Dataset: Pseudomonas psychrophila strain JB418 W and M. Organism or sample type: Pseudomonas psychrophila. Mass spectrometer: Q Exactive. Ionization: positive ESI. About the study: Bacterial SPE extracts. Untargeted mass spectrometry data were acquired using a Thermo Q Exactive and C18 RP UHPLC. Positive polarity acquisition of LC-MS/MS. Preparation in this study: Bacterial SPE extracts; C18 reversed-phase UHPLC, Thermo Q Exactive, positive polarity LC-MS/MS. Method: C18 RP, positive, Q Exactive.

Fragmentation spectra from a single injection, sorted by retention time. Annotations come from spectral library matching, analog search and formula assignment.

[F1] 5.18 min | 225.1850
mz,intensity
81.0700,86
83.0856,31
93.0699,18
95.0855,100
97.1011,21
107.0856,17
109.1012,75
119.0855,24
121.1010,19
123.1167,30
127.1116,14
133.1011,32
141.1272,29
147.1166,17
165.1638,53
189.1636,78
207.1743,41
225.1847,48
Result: Ion formula C14H25O2+; adduct and structure open.
Peaks: 81.0700 C6H9+; 83.0856 C6H11+; 93.0699 C7H9+; 95.0855 C7H11+; 97.1011 C7H13+; 107.0856 C8H11+; 109.1012 C8H13+; 119.0855 C9H11+; 121.1010 C9H13+; 123.1167 C9H15+; 127.1116 C8H15O+ (C6H10O lost); 141.1272 C9H17O+ (C5H8O lost); 147.1166 C11H15+ (C3H10O2 lost); 165.1638 C12H21+ (C2H4O2 lost); 189.1636 C14H21+ (2 H2O lost); 207.1743 C14H23O+ (H2O lost); 225.1847 C14H25O2+ (precursor)

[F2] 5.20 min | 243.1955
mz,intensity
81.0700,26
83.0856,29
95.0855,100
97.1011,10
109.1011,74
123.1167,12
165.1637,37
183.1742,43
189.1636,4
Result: Ion formula C14H27O3+; adduct and structure open.
Candidates for C14H26O3 [M+H]+, with the chance of each: [(Z)-12-hydroxydodec-9-enyl] acetate, CC(=O)OCCCCCCCCC=CCCO, p=0.15; something else, p=0.85
Peaks: 81.0700 C6H9+; 83.0856 C6H11+; 95.0855 C7H11+; 97.1011 C7H13+; 109.1011 C8H13+; 123.1167 C9H15+; 165.1637 C12H21+ (C2H6O3 lost); 183.1742 C12H23O+ (C2H4O2 lost); 189.1636 C14H21+ (3 H2O lost)

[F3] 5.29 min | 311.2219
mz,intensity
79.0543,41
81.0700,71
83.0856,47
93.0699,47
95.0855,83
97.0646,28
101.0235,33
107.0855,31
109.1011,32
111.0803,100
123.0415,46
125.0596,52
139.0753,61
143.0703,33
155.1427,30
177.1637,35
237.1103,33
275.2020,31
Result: Ion formula C18H31O4+; adduct and structure open.
Peaks: 79.0543 C6H7+; 81.0700 C6H9+; 83.0856 C6H11+; 93.0699 C7H9+; 95.0855 C7H11+; 97.0646 C6H9O+; 101.0235 C4H5O3+; 107.0855 C8H11+; 109.1011 C8H13+; 111.0803 C7H11O+; 125.0596 C7H9O2+; 139.0753 C8H11O2+; 143.0703 C7H11O3+; 155.1427 C10H19O+; 177.1637 C13H21+; 275.2020 C18H27O2+ (2 H2O lost)

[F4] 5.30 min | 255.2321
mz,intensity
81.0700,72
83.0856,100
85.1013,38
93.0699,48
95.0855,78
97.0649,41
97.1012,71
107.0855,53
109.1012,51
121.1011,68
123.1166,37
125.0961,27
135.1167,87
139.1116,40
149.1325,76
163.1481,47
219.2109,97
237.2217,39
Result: Ion formula C16H31O2+; adduct and structure open.
Peaks: 81.0700 C6H9+; 83.0856 C6H11+; 85.1013 C6H13+; 93.0699 C7H9+; 95.0855 C7H11+; 97.0649 C6H9O+; 97.1012 C7H13+; 107.0855 C8H11+; 109.1012 C8H13+; 121.1011 C9H13+; 123.1166 C9H15+; 125.0961 C8H13O+; 135.1167 C10H15+; 139.1116 C9H15O+; 219.2109 C16H27+ (2 H2O lost); 237.2217 C16H29O+ (H2O lost)

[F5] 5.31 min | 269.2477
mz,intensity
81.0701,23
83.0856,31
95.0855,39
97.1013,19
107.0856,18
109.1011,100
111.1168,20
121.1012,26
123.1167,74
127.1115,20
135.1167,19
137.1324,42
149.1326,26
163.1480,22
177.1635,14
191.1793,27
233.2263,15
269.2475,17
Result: Ion C17H33O2+, likely [M+H]+ of C17H32O2; structure open.
Peaks: 81.0701 C6H9+; 83.0856 C6H11+; 95.0855 C7H11+; 97.1013 C7H13+; 107.0856 C8H11+; 109.1011 C8H13+; 111.1168 C8H15+; 121.1012 C9H13+; 123.1167 C9H15+; 127.1115 C8H15O+; 135.1167 C10H15+; 137.1324 C10H17+; 191.1793 C14H23+ (C3H10O2 lost); 233.2263 C17H29+ (2 H2O lost); 269.2475 C17H33O2+ (precursor)

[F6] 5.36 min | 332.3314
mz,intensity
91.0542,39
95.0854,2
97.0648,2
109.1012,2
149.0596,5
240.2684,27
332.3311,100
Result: Ion formula C23H42N+; adduct and structure open.
Peaks: 91.0542 C7H7+; 95.0854 C7H11+; 109.1012 C8H13+; 240.2684 C16H34N+ (C7H8 lost); 332.3311 C23H42N+ (precursor)

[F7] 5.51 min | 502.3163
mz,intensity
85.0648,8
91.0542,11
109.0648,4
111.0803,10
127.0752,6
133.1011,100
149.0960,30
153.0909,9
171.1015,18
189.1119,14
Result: [M+NH4]+ of C29H40O6; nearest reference c1cc(CCC)ccc1C1OC(C(O)CO)C2OC(c3ccc(CCC)cc3)OC(CCC)C2O1, or a close isomer.
Peaks: 85.0648 C5H9O+; 91.0542 C7H7+; 109.0648 C7H9O+; 133.1011 C10H13+; 149.0960 C10H13O+; 153.0909 C9H13O2+; 171.1015 C9H15O3+; 189.1119 C9H17O4+

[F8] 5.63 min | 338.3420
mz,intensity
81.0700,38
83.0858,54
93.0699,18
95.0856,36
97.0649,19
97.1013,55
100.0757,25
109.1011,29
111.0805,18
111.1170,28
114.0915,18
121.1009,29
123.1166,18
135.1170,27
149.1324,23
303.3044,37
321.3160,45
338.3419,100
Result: Ion formula C22H44NO+; adduct and structure open.
Peaks: 81.0700 C6H9+; 83.0858 C6H11+; 93.0699 C7H9+; 95.0856 C7H11+; 97.0649 C6H9O+; 97.1013 C7H13+; 100.0757 C5H10NO+; 109.1011 C8H13+; 111.0805 C7H11O+; 111.1170 C8H15+; 114.0915 C6H12NO+; 121.1009 C9H13+; 123.1166 C9H15+; 135.1170 C10H15+; 149.1324 C11H17+; 303.3044 C22H39+ (H2O + NH3 lost); 321.3160 C22H41O+ (NH3 lost); 338.3419 C22H44NO+ (precursor)

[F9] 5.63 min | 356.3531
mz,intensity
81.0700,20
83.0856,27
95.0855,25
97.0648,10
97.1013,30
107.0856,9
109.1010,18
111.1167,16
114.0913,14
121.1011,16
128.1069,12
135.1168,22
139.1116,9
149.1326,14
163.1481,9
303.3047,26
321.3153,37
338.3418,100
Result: Ion formula C22H46NO2+; adduct and structure open. Class: Fatty Acyls.
Peaks: 81.0700 C6H9+; 83.0856 C6H11+; 95.0855 C7H11+; 97.0648 C6H9O+; 97.1013 C7H13+; 107.0856 C8H11+; 109.1010 C8H13+; 111.1167 C8H15+; 114.0913 C6H12NO+; 121.1011 C9H13+; 128.1069 C7H14NO+; 135.1168 C10H15+; 139.1116 C9H15O+; 149.1326 C11H17+; 163.1481 C12H19+; 303.3047 C22H39+ (2 H2O + NH3 lost); 321.3153 C22H41O+ (H2O + NH3 lost); 338.3418 C22H44NO+ (H2O lost)

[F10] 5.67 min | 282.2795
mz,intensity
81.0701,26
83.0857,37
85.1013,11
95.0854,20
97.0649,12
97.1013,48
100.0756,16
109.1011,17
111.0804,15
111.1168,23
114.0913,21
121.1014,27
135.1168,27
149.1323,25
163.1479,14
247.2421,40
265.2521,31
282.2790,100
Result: FA 18:1 amide, C18H35NO, [M+H]+ (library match).
Peaks: 81.0701 C6H9+; 83.0857 C6H11+; 85.1013 C6H13+; 95.0854 C7H11+; 97.0649 C6H9O+; 97.1013 C7H13+; 100.0756 C5H10NO+; 109.1011 C8H13+; 111.0804 C7H11O+; 111.1168 C8H15+; 114.0913 C6H12NO+; 121.1014 C9H13+; 135.1168 C10H15+; 149.1323 C11H17+; 247.2421 C18H31+ (H2O + NH3 lost); 265.2521 C18H33O+ (NH3 lost); 282.2790 C18H36NO+ (precursor)

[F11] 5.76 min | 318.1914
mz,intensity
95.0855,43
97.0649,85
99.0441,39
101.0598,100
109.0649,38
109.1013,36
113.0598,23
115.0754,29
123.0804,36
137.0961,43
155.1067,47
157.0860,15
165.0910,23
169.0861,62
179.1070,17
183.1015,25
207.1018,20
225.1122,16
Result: Ion formula C15H28NO6+; adduct and structure open.
Peaks: 95.0855 C7H11+; 97.0649 C6H9O+; 99.0441 C5H7O2+; 101.0598 C5H9O2+; 109.0649 C7H9O+; 109.1013 C8H13+; 113.0598 C6H9O2+; 115.0754 C6H11O2+; 123.0804 C8H11O+; 137.0961 C9H13O+; 155.1067 C9H15O2+; 157.0860 C8H13O3+; 165.0910 C10H13O2+; 169.0861 C9H13O3+; 183.1015 C10H15O3+; 207.1018 C12H15O3+; 225.1122 C12H17O4+ (C3H11NO2 lost)

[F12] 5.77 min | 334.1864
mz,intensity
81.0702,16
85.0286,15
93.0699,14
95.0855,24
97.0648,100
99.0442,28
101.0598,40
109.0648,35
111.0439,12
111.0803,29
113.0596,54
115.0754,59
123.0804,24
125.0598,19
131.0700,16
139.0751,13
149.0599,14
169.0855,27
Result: Ion C15H28NO7+, likely [M+NH4]+ of C15H24O7; structure open.
Peaks: 81.0702 C6H9+; 85.0286 C4H5O2+; 93.0699 C7H9+; 95.0855 C7H11+; 97.0648 C6H9O+; 99.0442 C5H7O2+; 101.0598 C5H9O2+; 109.0648 C7H9O+; 111.0439 C6H7O2+; 111.0803 C7H11O+; 113.0596 C6H9O2+; 115.0754 C6H11O2+; 123.0804 C8H11O+; 125.0598 C7H9O2+; 131.0700 C6H11O3+; 139.0751 C8H11O2+; 149.0599 C9H9O2+; 169.0855 C9H13O3+

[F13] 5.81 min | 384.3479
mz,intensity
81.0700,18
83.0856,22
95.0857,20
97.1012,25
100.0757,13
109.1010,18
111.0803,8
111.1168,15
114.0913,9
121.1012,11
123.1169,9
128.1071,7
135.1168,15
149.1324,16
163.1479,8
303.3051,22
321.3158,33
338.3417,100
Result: Ion C23H46NO3+, likely [M+H]+ of C23H45NO3; structure open.
Candidates for C23H45NO3 [M+H]+, with the chance of each: 23-amino-23-oxotricosanoic acid, NC(=O)CCCCCCCCCCCCCCCCCCCCCC(=O)O, p=0.14; something else, p=0.86
Peaks: 81.0700 C6H9+; 83.0856 C6H11+; 95.0857 C7H11+; 97.1012 C7H13+; 100.0757 C5H10NO+; 109.1010 C8H13+; 111.0803 C7H11O+; 111.1168 C8H15+; 114.0913 C6H12NO+; 121.1012 C9H13+; 123.1169 C9H15+; 128.1071 C7H14NO+; 135.1168 C10H15+; 149.1324 C11H17+; 163.1479 C12H19+; 303.3051 C22H39+ (CH7NO3 lost); 321.3158 C22H41O+ (CH5NO2 lost); 338.3417 C22H44NO+ (CH2O2 lost)

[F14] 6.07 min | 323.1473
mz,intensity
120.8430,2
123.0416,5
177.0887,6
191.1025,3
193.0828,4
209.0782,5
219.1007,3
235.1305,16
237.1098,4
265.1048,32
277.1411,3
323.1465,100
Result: Ion C15H24NaO6+, likely [M+Na]+ of C15H24O6; structure open.
Peaks: 123.0416 C5H8NaO2+; 177.0887 C9H14NaO2+; 193.0828 C9H14NaO3+; 209.0782 C9H14NaO4+; 219.1007 C13H15O3+; 235.1305 C12H20NaO3+ (C3H4O3 lost); 237.1098 C11H18NaO4+ (C4H6O2 lost); 265.1048 C12H18NaO5+ (C3H6O lost); 277.1411 C14H22NaO4+ (CH2O2 lost); 323.1465 C15H24NaO6+ (precursor)

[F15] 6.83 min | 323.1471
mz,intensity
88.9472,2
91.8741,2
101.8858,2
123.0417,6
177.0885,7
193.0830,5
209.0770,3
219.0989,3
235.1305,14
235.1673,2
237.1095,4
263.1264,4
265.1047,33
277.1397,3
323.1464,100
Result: Ion C15H24NaO6+, likely [M+Na]+ of C15H24O6; structure open.
Peaks: 123.0417 C5H8NaO2+; 177.0885 C9H14NaO2+; 193.0830 C9H14NaO3+; 219.0989 C11H16NaO3+; 235.1305 C12H20NaO3+ (C3H4O3 lost); 235.1673 C13H24NaO2+ (C2O4 lost); 237.1095 C11H18NaO4+ (C4H6O2 lost); 263.1264 C13H20NaO4+ (C2H4O2 lost); 265.1047 C12H18NaO5+ (C3H6O lost); 277.1397 C14H22NaO4+ (CH2O2 lost); 323.1464 C15H24NaO6+ (precursor)

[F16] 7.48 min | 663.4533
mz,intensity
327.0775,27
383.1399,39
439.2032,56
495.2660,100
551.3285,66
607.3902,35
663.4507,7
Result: Level 2: Tris(2,4-di-tert-butylphenyl)phosphate | C42H63O4P | [M+H]+ | CC(C)(C)c1ccc(OP(=O)(Oc2ccc(C(C)(C)C)cc2C(C)(C)C)Oc2ccc(C(C)(C)C)cc2C(C)(C)C)c(C(C)(C)C)c1.
Peaks: 383.1399 C22H24O4P+; 439.2032 C26H32O4P+; 495.2660 C30H40O4P+; 551.3285 C34H48O4P+; 607.3902 C38H56O4P+ (C4H8 lost); 663.4507 C42H64O4P+ (precursor)

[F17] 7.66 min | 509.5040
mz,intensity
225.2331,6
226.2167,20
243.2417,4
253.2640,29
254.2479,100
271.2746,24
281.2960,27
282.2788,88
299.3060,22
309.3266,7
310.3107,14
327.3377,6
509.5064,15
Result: Ion C32H65N2O2+, likely [M+H]+ of C32H64N2O2; structure open.
Candidates for C32H64N2O2 [M+H]+, with the chance of each: N-[2-(tetradecanoylamino)ethyl]hexadecanamide, CCCCCCCCCCCCCCCC(=O)NCCNC(=O)CCCCCCCCCCCCC, p=0.50; something else, p=0.50
Peaks: 225.2331 C14H29N2+; 226.2167 C14H28NO+; 243.2417 C14H31N2O+; 253.2640 C16H33N2+; 254.2479 C16H32NO+; 271.2746 C16H35N2O+; 281.2960 C18H37N2+; 282.2788 C18H36NO+; 299.3060 C18H39N2O+; 309.3266 C20H41N2+; 310.3107 C20H40NO+; 327.3377 C20H43N2O+; 509.5064 C32H65N2O2+ (precursor)
